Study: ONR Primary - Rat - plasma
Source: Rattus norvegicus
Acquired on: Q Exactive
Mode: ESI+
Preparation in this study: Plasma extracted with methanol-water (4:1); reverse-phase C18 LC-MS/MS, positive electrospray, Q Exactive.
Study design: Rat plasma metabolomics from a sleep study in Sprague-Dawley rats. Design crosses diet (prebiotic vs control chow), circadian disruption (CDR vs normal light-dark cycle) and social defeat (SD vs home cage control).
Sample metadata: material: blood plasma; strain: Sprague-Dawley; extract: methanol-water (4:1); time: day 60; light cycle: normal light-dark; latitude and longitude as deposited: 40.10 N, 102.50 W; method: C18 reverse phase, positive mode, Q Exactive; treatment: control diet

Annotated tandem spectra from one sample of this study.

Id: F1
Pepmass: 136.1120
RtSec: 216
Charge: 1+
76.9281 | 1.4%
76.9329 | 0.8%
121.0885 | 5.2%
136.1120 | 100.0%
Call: Composition C9H14N+; not identified further.
Assigned peaks: 121.0885 C8H11N+•; 136.1120 C9H14N+ precursor

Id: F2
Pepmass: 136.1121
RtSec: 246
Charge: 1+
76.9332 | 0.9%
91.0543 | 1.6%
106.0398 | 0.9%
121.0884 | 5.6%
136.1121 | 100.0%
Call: Composition C9H14N+; not identified further.
Assigned peaks: 91.0543 C7H7+ loss of C2H7N; 121.0884 C8H11N+•; 136.1121 C9H14N+ precursor

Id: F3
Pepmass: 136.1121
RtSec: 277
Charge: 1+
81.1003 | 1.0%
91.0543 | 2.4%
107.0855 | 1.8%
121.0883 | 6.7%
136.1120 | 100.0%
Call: Composition C9H14N+; not identified further.
Assigned peaks: 91.0543 C7H7+ loss of C2H7N; 107.0855 C8H11+ loss of CH3N; 121.0883 C8H11N+•; 136.1120 C9H14N+ precursor

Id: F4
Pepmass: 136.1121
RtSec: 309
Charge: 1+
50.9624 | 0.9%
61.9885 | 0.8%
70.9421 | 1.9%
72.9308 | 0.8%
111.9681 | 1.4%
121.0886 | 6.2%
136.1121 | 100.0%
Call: Composition C9H14N+; not identified further.
Assigned peaks: 121.0886 C8H11N+•; 136.1121 C9H14N+ precursor

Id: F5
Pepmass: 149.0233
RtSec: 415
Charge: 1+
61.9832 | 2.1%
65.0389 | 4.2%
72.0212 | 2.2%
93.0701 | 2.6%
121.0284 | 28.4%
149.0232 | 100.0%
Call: Composition C8H5O3+; not identified further.
Assigned peaks: 65.0389 C5H5+ loss of C3O3; 121.0284 C7H5O2+ loss of CO; 149.0232 C8H5O3+ precursor
